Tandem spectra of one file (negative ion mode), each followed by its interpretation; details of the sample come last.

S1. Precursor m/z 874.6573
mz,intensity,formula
168.0421,9,
241.2174,8,C15H29O2-
253.2166,10,
255.2336,25,C16H31O2-
267.2344,28,C17H31O2-
269.2506,6,
281.2493,76,C18H33O2-
295.2651,17,C19H35O2-
309.2809,18,C20H37O2-
311.2951,8,
323.2964,8,C21H39O2-
325.3127,27,C21H41O2-
331.2672,9,
337.3130,19,C22H41O2-
351.3296,32,
365.3418,8,
813.6729,8,
814.6496,100,
Assignment: C48H93NO10P-; most likely C47H92NO8P as [M+HCOO]-. No structure assigned. Class: Glycerophospholipids. RT 800 s. CE 25.

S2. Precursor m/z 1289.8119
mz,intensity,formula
89.0234,17,
100.0397,8,C4H6NO2-
101.0235,21,
112.9850,48,C2H2NaO4-
113.0238,13,C5H5O3-
119.0343,10,
143.0337,6,C4H8NaO4-
161.0451,14,C6H9O5-
179.0553,8,
202.0723,12,C8H12NO5-
262.0947,10,C10H16NO7-
284.0759,8,C10H15NNaO7-
304.1070,6,
446.1269,10,
648.6332,8,
810.6938,6,
972.7361,21,
1175.8198,100,C62H115N2O18- (loss of C2H3NaO4)
Assignment: The ion is C64H118N2NaO22-. This ion alone may not settle the call. RT 802 s. CE 25.

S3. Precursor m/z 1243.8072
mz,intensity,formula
89.0235,32,
100.0398,20,C4H6NO2-
101.0237,31,C4H5O3-
113.0237,19,
119.0341,21,
143.0345,11,C6H7O4-
152.0770,8,
161.0453,20,C6H9O5-
202.0717,10,
217.7852,11,
217.8081,13,
262.0942,18,C10H16NO7-
304.1057,10,C13H17N2NaO5-•
373.2256,8,
446.1316,16,C18H24NO12-
648.6349,11,
972.7383,24,
1175.8202,100,C62H115N2O18- (loss of CHNaO2)
Assignment: The ion is C63H116N2NaO20-. This ion alone may not settle the call. RT 803 s. CE 25.

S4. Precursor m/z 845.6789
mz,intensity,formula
78.9581,6,
168.0428,18,C4H11NO4P-
785.6568,100,C45H90N2O6P- (loss of C2H4O2)
Assignment: C47H94N2O8P-; most likely C46H93N2O6P as [M+HCOO]-. No structure assigned. Class: Sphingolipids. RT 803 s. CE 25.

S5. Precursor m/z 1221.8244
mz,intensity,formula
83.0131,4,C4H3O2-
89.0234,31,
100.0395,13,
101.0237,38,
112.0397,6,
113.0239,18,C5H5O3-
119.0342,19,
143.0346,13,C6H7O4-
161.0451,19,C6H9O5-
179.0558,15,C6H11O6-
202.0728,14,C8H12NO5-
220.0828,5,C8H14NO6-
262.0936,18,C10H16NO7-
304.1042,9,C12H18NO8-
648.6342,11,
810.6853,10,C48H92NO8-
972.7352,25,
1175.8191,100,C62H115N2O18- (loss of CH2O2)
Assignment: The ion is C63H117N2O20-. Class: Sphingolipids. RT 804 s. CE 25.

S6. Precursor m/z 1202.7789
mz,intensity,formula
85.0288,11,C4H5O2-
89.0235,68,
101.0236,69,
113.0236,43,
119.0343,32,
143.0344,55,C6H7O4-
161.0452,77,C6H9O5-
179.0557,82,C6H11O6-
221.0664,52,C8H13O7-
243.0489,71,C8H12NaO7-
263.0781,24,C10H15O8-
297.0604,10,C11H14NaO8-
405.1015,38,
648.6339,27,
810.6951,25,
972.7388,17,
1134.7932,100,C60H112NO18- (loss of CHNaO2)
1156.7759,47,C60H111NNaO18- (loss of CH2O2)
Assignment: The ion is C61H113NNaO20-. This ion alone may not settle the call. RT 808 s. CE 25.

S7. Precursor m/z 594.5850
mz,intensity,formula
205.0663,2,
211.2075,3,C14H27O-
239.2389,5,C16H31O-
293.2864,7,C20H37O-
300.2906,2,
310.3133,3,C20H40NO-
311.2966,5,C20H39O2-
321.3181,3,C22H41O-
336.3287,28,C22H42NO-
339.3256,3,
352.3232,5,C22H42NO2-
364.3591,14,C24H46NO-
380.3548,2,C24H46NO2-
546.5669,9,
562.5582,14,C37H72NO2- (loss of CH4O)
568.6374,2,
594.5850,100,precursor
Assignment: The ion is C38H76NO3-. Class: Sphingolipids. RT 808 s. CE 25.

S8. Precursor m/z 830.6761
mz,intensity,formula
85.0287,5,
89.0236,51,
101.0236,39,
113.0238,26,C5H5O3-
119.0342,34,
131.0349,4,
143.0344,8,C6H7O4-
149.0457,3,
161.0452,8,C6H9O5-
179.0561,14,C6H11O6-
281.2497,65,C18H33O2-
283.2431,5,C21H31-
327.2344,15,C22H31O2-
339.3271,6,C22H43O2-
364.3621,5,
622.6160,100,C40H80NO3-
770.5694,12,
784.6705,85,C46H90NO8- (loss of CH2O2)
Assignment: The ion is C47H92NO10-. Class: Sphingolipids. RT 809 s. CE 25.

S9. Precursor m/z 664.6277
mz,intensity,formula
253.2184,3,C16H29O2-
255.2338,9,C16H31O2-
267.2338,43,C17H31O2-
279.2344,3,C18H31O2-
364.3600,15,C24H46NO-
365.3437,27,C24H45O2-
390.3761,7,C26H48NO-
392.3919,6,C26H50NO-
406.3716,9,
408.3861,55,C26H50NO2-
420.3860,45,C27H50NO2-
616.6039,3,C41H78NO2- (loss of CH4O2)
618.5870,12,
628.6078,9,
632.5998,3,C41H78NO3- (loss of CH4O)
634.6206,9,
646.6140,4,
664.6277,100,precursor
Assignment: The ion is C42H82NO4-. Class: Sphingolipids. RT 809 s. CE 25.

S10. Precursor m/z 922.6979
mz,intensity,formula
112.0896,3,
112.9850,21,
187.0141,3,
222.0497,3,
259.2453,4,
285.2595,6,C21H33-
303.2340,61,C20H31O2-
329.2495,100,C22H33O2-
550.4268,11,C29H61NO6P-
576.4482,8,
841.3309,4,
862.6704,66,C51H93NO7P- (loss of C2H4O2)
Assignment: The ion is C53H97NO9P-. Class: Glycerophospholipids. RT 809 s. CE 25.

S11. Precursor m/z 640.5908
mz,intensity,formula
336.3271,6,
364.3608,6,
562.5616,5,
594.5856,100,C38H76NO3- (loss of CH2O2)
Assignment: The ion is C39H78NO5-. Class: Sphingolipids. RT 811 s. CE 25.

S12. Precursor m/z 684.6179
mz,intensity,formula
140.9548,2,
205.8877,3,
267.2336,11,C17H31O2-
338.3471,4,
339.3279,8,C22H43O2-
367.3579,3,
380.3548,4,C24H46NO2-
382.3696,18,C24H48NO2-
394.3687,18,
410.4019,3,
422.4076,3,
553.0693,3,
602.5949,4,
606.5804,3,
638.6120,100,C40H80NO4- (loss of CH2O2)
Assignment: The ion is C41H82NO6-. Class: Sphingolipids. RT 814 s. CE 25.

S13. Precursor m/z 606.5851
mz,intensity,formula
223.2067,16,C15H27O-
237.2228,5,C16H29O-
249.2230,14,C17H29O-
263.2388,4,C18H31O-
301.9019,4,
307.3016,4,C21H39O-
321.3175,7,C22H41O-
325.3121,3,C21H41O2-
338.3442,12,C22H44NO-
339.3270,7,C22H43O2-
350.3437,16,C23H44NO-
364.3598,46,C24H46NO-
378.3753,5,C25H48NO-
380.3528,7,
558.5626,5,C38H72NO- (loss of CH4O2)
574.5591,7,C38H72NO2- (loss of CH4O)
576.5759,12,C38H74NO2- (loss of CH2O)
606.5851,100,precursor
Assignment: The ion is C39H76NO3-. Class: Sphingolipids. RT 816 s. CE 25.

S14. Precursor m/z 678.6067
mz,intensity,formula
190.0596,3,
237.2235,4,
249.2213,5,
301.9462,6,
333.3171,4,C23H41O-
376.3607,11,C25H46NO-
390.3759,12,C26H48NO-
406.3697,5,C26H48NO2-
443.4251,3,
512.0927,3,
584.5779,5,C40H74NO- (loss of C2H6O4)
591.4553,4,
600.5753,3,
602.5942,7,
632.6012,100,C41H78NO3- (loss of CH2O2)
Assignment: The ion is C42H80NO5-. Class: Sphingolipids. RT 816 s. CE 25.

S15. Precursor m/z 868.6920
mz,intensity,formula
85.0288,5,C4H5O2-
89.0235,66,
101.0236,49,
113.0237,27,
119.0343,40,
131.0343,4,
143.0348,9,C6H7O4-
149.0449,4,
161.0446,11,
179.0557,15,C6H11O6-
303.2338,14,C20H31O2-
304.2374,17,
305.2426,7,
309.2811,5,C20H37O2-
404.3909,5,C27H50NO-
660.6328,100,C43H82NO3-
808.6572,5,
822.6875,83,C49H92NO8- (loss of CH2O2)
Assignment: The ion is C50H94NO10-. RT 816 s. CE 25.

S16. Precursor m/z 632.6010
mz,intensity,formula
223.2072,11,C15H27O-
237.2231,9,C16H29O-
249.2230,10,C17H29O-
263.2385,8,C18H31O-
333.3172,6,C23H41O-
347.3335,8,C24H43O-
350.3430,6,C23H44NO-
351.3295,5,
364.3596,9,C24H46NO-
365.3478,6,
376.3597,27,C25H46NO-
390.3757,36,C26H48NO-
392.3514,5,
406.3688,6,
584.5821,5,
600.5715,7,
602.5913,16,C40H76NO2- (loss of CH2O)
632.6009,100,precursor
Assignment: The ion is C41H78NO3-. Class: Sphingolipids. RT 817 s. CE 25.

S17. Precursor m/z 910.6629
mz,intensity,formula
112.9849,100,C2F3O2-
818.6327,3,
Assignment: Lipid HexCer 41:1;O2 (C47H91NO8, [M+CF3COO]-); chains and positions are not fixed. This ion alone may not settle the call. RT 818 s. CE 25.

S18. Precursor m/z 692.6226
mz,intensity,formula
301.9029,11,
390.3760,15,C26H48NO-
566.5941,6,
646.6157,100,C42H80NO3- (loss of CH2O2)
651.0446,6,
Assignment: The ion is C43H82NO5-. Class: Sphingolipids. RT 818 s. CE 25.

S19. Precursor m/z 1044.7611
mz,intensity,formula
85.0289,6,C4H5O2-
87.0081,7,C3H3O3-
89.0236,65,
97.0291,3,
101.0236,47,
113.0237,39,
119.0345,27,C4H7O4-
131.0348,6,C5H7O4-
143.0347,20,C6H7O4-
161.0454,22,C6H9O5-
174.9565,11,
179.0562,33,C6H11O6-
221.0679,5,C8H13O7-
393.3777,3,
674.6484,26,C44H84NO3-
818.6945,12,
836.7010,18,C50H94NO8-
998.7547,100,C56H104NO13- (loss of CH2O2)
Assignment: The ion is C57H106NO15-. Class: Sphingolipids. RT 819 s. CE 25.

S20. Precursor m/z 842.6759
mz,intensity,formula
85.0287,3,
89.0236,63,
101.0236,41,
113.0237,26,
119.0343,36,
131.0345,4,C5H7O4-
143.0346,9,C6H7O4-
149.0450,3,
161.0455,7,C6H9O5-
179.0561,13,C6H11O6-
353.3445,7,C23H45O2-
378.3774,5,
392.3918,2,
586.6011,2,
604.6085,4,
616.6110,2,
634.6169,96,C41H80NO3-
796.6700,100,C47H90NO8- (loss of CH2O2)
Assignment: The ion is C48H92NO10-. RT 823 s. CE 25.

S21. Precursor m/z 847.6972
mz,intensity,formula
78.9581,6,
168.0429,18,C4H11NO4P-
281.2490,7,C18H33O2-
282.2533,5,
787.6711,100,C45H92N2O6P- (loss of C2H4O2)
Assignment: sphingomyelin; SM 41:0;O2; C46H95N2O6P; [M+HCOO]-. Sum composition; the individual chains are not resolved. RT 823 s. CE 25.

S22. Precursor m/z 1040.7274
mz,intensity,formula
89.0236,60,
101.0236,49,
113.0236,33,
119.0341,23,
143.0349,16,C6H7O4-
161.0452,17,C6H9O5-
174.9557,7,
179.0558,28,C6H11O6-
243.0497,29,C8H12NaO7-
345.0806,6,
367.3600,6,C24H47O2-
648.6337,24,C42H82NO3-
792.6772,10,
810.6852,14,C48H92NO8-
814.6525,16,
832.6615,7,
972.7381,100,
994.7161,29,
Assignment: The ion is C55H103NNaO15-. This ion alone may not settle the call. RT 823 s. CE 25.

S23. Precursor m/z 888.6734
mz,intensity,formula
78.9580,3,
168.0428,9,C4H11NO4P-
224.0693,3,
227.2014,5,C14H27O2-
255.2337,100,C16H31O2-
281.2495,38,C18H33O2-
283.2651,7,C18H35O2-
309.2821,7,
337.3125,18,C22H41O2-
339.3278,11,C22H43O2-
365.3437,73,C24H45O2-
393.3764,3,
480.3136,3,
590.4188,3,
827.6985,3,
828.6583,71,
Assignment: The ion is C49H95NO10P-. Class: Glycerophospholipids. RT 825 s. CE 25.

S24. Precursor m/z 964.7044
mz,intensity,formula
170.2138,11,
221.0383,13,C11H10O3P-
301.8982,12,
303.2338,100,C20H31O2-
393.3761,38,
481.2917,13,C37H37-
710.1593,16,
904.6838,43,C53H95NO8P- (loss of C2H4O2)
Assignment: PC 20:4_26:1, C54H98NO8P, [M+HCOO]-; phosphatidylcholine by its class-specific fragments. RT 827 s. CE 25.

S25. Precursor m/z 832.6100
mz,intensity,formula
233.0858,9,
255.2328,22,C16H31O2-
281.2501,100,C18H33O2-
282.2537,10,
283.2656,31,C18H35O2-
302.1765,11,C18H24NO3-
329.2510,22,
772.6157,46,
Assignment: C45H87NO10P-; most likely C44H86NO8P as [M+HCOO]-. No structure assigned. Class: Glycerophospholipids. RT 828 s. CE 25.

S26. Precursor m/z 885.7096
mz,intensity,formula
78.9582,6,
168.0429,19,C4H11NO4P-
825.6889,100,C48H94N2O6P- (loss of C2H4O2)
Assignment: SM 44:2;O2, C49H97N2O6P, [M+HCOO]-; sphingomyelin by its class-specific fragments. Sum composition; the individual chains are not resolved. RT 828 s. CE 25.

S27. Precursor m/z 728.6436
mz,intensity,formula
78.9582,80,
96.9691,18,
281.2494,42,C18H33O2-
282.2557,6,
367.3591,25,C24H47O2-
408.3864,6,C26H50NO2-
410.4011,12,C26H52NO2-
422.3996,22,
434.4030,5,
482.6960,5,
628.6125,6,
682.6384,100,C42H84NO5- (loss of CH2O2)
Assignment: The ion is C43H86NO7-. Class: Sphingolipids. RT 834 s. CE 25.

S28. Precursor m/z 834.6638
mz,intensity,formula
241.2184,16,C15H29O2-
255.2337,100,C16H31O2-
283.2645,12,C18H35O2-
301.9413,16,
353.8773,9,
454.5139,9,
625.4680,9,
774.6475,49,
Assignment: The ion is C46H93NO9P-. Class: Glycerophospholipids. RT 837 s. CE 25.

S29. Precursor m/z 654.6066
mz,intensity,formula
210.7902,6,
364.3556,6,
398.1273,6,
407.2722,7,
496.0571,6,
608.6021,100,C39H78NO3- (loss of CH2O2)
Assignment: The ion is C40H80NO5-. Class: Sphingolipids. RT 840 s. CE 25.

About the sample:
Organism: Homo sapiens
Instrument: ABI Sciex 6600 TripleTOF
Preparation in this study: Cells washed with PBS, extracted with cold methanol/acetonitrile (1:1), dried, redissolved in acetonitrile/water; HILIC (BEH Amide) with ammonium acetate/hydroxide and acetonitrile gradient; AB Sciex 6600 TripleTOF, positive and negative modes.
Run details: genotype: circLARP2 knockout; strain: PLC/PRF/5 (PLC) hepatocellular carcinoma cell line; material: Cultured cells; chromatography: HILIC; ACQUITY UPLC BEH Amide (100 x 2.1mm,1.7um)
Dataset: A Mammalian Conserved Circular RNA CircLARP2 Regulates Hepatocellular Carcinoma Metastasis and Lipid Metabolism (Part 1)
